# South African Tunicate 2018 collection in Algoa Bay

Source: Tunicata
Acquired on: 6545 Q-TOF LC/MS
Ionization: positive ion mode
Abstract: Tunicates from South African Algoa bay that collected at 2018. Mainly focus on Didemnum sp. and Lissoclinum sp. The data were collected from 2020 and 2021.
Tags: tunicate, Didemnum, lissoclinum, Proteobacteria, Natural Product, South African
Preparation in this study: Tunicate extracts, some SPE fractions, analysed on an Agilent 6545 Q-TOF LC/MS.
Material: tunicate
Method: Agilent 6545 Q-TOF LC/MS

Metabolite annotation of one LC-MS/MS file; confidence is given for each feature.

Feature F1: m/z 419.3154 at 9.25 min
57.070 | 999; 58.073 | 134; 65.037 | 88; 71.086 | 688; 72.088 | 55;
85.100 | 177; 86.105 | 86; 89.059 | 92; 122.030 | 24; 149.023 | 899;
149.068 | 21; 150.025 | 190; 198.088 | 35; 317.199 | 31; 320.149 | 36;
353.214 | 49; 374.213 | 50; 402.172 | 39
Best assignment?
Fragments: 149.023 C8H5O3+, 71.086 C5H11+, 57.070 C4H9+. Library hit: Diisononyl phthalate; C26H42O4; [M+H]+; CC(C)CCCCCCOC(=O)c1ccccc1C(=O)OCCCCCCC(C)C. Isomers are not excluded. Compound class: Benzene and substituted derivatives.

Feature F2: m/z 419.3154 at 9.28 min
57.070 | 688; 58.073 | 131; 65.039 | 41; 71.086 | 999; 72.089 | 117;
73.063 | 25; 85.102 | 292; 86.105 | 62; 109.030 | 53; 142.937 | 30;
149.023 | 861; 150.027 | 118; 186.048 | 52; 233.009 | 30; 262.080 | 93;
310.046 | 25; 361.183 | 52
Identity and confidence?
Fragments: 149.023 C8H5O3+, 71.086 C5H11+, 57.070 C4H9+. C26H42O4, seen as [M+H]+. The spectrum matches Diisononyl phthalate, CC(C)CCCCCCOC(=O)c1ccccc1C(=O)OCCCCCCC(C)C (MSI level 2). Isomers are not excluded. Compound class: Benzenoids > Benzene and substituted derivatives.

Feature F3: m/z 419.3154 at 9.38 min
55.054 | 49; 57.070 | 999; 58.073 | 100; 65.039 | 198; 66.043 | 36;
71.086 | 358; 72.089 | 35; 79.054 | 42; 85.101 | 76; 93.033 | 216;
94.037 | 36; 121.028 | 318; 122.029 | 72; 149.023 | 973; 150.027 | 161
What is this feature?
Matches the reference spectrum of Diisononyl phthalate. Formula C26H42O4, ion [M+H]+, structure CC(C)CCCCCCOC(=O)c1ccccc1C(=O)OCCCCCCC(C)C. Stereochemistry is not determined.

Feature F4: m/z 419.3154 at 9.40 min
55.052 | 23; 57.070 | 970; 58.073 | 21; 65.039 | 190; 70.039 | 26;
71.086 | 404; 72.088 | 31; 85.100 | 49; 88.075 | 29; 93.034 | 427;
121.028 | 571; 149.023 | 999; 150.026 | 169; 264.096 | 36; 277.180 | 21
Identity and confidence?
Peaks explained: 149.023 C8H5O3+, 121.028 C7H5O2+, 93.034 C6H5O+, 57.070 C4H9+. Level 2: Diisononyl phthalate | C26H42O4 | [M+H]+ | CC(C)CCCCCCOC(=O)c1ccccc1C(=O)OCCCCCCC(C)C Isomers are not excluded.

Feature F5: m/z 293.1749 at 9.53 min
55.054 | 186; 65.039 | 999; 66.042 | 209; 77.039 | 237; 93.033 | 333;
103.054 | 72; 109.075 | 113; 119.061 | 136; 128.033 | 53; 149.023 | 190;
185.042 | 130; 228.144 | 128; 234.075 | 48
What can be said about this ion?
Main product ions: 149.023 C8H5O3+, 93.033 C6H5O+, 77.039 C6H5+, 65.039 C5H5+. Ion C17H25O4+, likely [M+H]+ of C17H24O4; structure open.
Possible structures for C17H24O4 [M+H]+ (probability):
  monoisononyl phthalate, CC(C)CCCCCCOC(=O)c1ccccc1C(=O)O (0.14)
  1-O-butyl 2-O-pentyl benzene-1,2-dicarboxylate, CCCCCOC(=O)c1ccccc1C(=O)OCCCC (0.07)
  2-nonoxycarbonylbenzoic acid, CCCCCCCCCOC(=O)c1ccccc1C(=O)O (0.04)
  something else (0.75)

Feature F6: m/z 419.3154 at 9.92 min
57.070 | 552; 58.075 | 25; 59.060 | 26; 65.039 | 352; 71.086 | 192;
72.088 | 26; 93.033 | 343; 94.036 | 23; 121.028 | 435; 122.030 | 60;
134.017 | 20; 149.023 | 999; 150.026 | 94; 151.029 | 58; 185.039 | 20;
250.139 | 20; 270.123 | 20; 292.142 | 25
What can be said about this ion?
Fragments: 149.023 C8H5O3+, 121.028 C7H5O2+, 93.033 C6H5O+, 71.086 C5H11+, 65.039 C5H5+, 57.070 C4H9+. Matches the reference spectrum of Diisononyl phthalate. Formula C26H42O4, ion [M+H]+, structure O(CCCCCCC(C)C)C(=O)c1ccccc1C(=O)OCCCCCCC(C)C. No standard was run, so an isomer is possible. Belongs to Benzene and substituted derivatives.

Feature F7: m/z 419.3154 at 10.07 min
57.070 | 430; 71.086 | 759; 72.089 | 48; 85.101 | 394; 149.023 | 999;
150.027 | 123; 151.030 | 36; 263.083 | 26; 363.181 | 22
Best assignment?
Assigned ions: 149.023 C8H5O3+, 85.101 C6H13+, 71.086 C5H11+, 57.070 C4H9+. Best formula C26H42O4 as [M+H]+; not identified further.

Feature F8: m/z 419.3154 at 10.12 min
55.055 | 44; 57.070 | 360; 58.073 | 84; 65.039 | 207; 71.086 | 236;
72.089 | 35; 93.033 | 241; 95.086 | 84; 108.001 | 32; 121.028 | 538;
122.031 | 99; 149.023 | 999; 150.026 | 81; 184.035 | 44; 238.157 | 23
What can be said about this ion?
Assigned ions: 149.023 C8H5O3+, 121.028 C7H5O2+, 57.070 C4H9+. Diisononyl phthalate, C26H42O4, [M+H]+, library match (level 2). SMILES c1cccc(C(=O)OCCCCCCC(C)C)c1C(=O)OCCCCCCC(C)C Isomers are not excluded.

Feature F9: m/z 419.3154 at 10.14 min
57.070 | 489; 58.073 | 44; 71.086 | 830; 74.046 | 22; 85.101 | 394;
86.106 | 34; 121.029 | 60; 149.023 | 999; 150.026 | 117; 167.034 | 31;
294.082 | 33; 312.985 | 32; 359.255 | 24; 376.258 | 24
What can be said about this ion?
Assigned ions: 149.023 C8H5O3+, 71.086 C5H11+. [M+H]+, C26H42O4, CC(C)CCCCCCOC(=O)c1ccccc1C(=O)OCCCCCCC(C)C, Diisononyl phthalate [level 2] Isomers are not excluded.

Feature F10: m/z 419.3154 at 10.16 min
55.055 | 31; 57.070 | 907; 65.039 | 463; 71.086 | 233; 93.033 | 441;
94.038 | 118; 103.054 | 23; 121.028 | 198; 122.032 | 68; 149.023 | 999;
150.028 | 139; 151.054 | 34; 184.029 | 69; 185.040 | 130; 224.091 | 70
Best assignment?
Assigned ions: 149.023 C8H5O3+, 57.070 C4H9+. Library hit: Diisononyl phthalate; C26H42O4; [M+H]+; CC(C)CCCCCCOC(=O)c1ccccc1C(=O)OCCCCCCC(C)C. Stereochemistry is not determined. Compound class: Benzenoids / Benzene and substituted derivatives.

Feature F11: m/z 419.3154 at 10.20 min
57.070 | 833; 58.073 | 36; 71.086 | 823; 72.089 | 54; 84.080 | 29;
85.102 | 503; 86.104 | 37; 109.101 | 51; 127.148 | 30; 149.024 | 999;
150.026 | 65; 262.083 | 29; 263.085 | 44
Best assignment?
Assigned ions: 149.024 C8H5O3+, 85.102 C6H13+, 71.086 C5H11+, 57.070 C4H9+. Best formula C26H42O4 as [M+H]+; not identified further.

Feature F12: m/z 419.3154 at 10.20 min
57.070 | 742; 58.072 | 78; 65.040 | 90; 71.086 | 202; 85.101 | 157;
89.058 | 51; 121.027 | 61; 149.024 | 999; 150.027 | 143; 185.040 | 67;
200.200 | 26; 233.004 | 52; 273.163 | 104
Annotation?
Assigned ions: 149.024 C8H5O3+, 71.086 C5H11+, 57.070 C4H9+. Neutral formula C26H42O4 ([M+H]+); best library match Diisononyl phthalate, SMILES CC(C)CCCCCCOC(=O)c1ccccc1C(=O)OCCCCCCC(C)C. No standard was run, so an isomer is possible. Class: Benzenoids > Benzene and substituted derivatives.

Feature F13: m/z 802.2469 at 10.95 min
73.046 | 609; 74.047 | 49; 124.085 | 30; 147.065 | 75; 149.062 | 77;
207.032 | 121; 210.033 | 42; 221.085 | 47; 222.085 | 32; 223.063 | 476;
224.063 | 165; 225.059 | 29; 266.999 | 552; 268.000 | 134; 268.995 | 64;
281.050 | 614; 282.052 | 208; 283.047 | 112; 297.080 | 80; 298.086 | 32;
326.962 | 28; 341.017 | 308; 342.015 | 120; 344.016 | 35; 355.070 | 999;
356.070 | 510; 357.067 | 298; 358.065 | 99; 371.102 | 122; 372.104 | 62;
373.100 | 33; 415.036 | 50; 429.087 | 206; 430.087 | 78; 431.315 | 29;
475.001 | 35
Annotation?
No annotation.

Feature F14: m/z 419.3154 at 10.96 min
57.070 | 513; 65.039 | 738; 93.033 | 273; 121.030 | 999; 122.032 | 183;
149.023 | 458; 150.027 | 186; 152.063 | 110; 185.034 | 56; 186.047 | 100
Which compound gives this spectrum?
Main product ions: 65.039 C5H5+, 57.070 C4H9+. C26H42O4, seen as [M+H]+. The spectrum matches Diisononyl phthalate, CC(C)CCCCCCOC(=O)c1ccccc1C(=O)OCCCCCCC(C)C (MSI level 2). A positional isomer or stereoisomer could give the same spectrum. Compound class: Benzenoids > Benzene and substituted derivatives.

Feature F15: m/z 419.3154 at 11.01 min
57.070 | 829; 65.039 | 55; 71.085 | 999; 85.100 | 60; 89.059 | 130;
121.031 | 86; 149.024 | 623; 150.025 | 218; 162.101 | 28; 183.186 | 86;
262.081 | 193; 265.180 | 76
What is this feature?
Assigned ions: 71.085 C5H11+, 57.070 C4H9+. Level 2: Diisononyl phthalate | C26H42O4 | [M+H]+ | CC(C)CCCCCCOC(=O)c1ccccc1C(=O)OCCCCCCC(C)C Isomers are not excluded.

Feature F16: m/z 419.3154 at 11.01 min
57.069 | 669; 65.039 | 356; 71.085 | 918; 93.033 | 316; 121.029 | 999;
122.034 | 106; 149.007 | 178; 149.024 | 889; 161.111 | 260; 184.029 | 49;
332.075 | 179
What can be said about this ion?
Fragments: 149.024 C8H5O3+, 121.029 C7H5O2+, 93.033 C6H5O+, 71.085 C5H11+, 65.039 C5H5+, 57.069 C4H9+. C26H42O4, seen as [M+H]+. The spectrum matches Diisononyl phthalate, CC(C)CCCCCCOC(=O)c1ccccc1C(=O)OCCCCCCC(C)C (MSI level 2). No standard was run, so an isomer is possible. (Benzenoids > Benzene and substituted derivatives)

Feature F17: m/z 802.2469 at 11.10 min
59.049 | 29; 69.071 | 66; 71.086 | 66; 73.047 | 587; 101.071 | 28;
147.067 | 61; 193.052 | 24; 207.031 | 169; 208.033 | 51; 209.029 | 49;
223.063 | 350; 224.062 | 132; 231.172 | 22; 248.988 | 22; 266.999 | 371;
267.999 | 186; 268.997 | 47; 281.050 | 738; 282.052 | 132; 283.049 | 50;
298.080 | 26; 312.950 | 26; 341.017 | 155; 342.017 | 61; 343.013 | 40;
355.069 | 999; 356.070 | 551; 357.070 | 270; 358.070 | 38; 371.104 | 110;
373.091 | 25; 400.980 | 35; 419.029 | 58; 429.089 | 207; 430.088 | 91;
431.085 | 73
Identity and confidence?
No confident match or formula.

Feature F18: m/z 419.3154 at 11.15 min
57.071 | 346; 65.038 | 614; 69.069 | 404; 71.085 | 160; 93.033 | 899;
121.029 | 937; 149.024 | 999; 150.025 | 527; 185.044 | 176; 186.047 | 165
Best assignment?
Peaks explained: 149.024 C8H5O3+, 121.029 C7H5O2+, 93.033 C6H5O+, 65.038 C5H5+. Level 3: C26H42O4 | [M+H]+ | Diisononyl phthalate or isomer | CC(C)CCCCCCOC(=O)c1ccccc1C(=O)OCCCCCCC(C)C. (Benzenoids / Benzene and substituted derivatives)
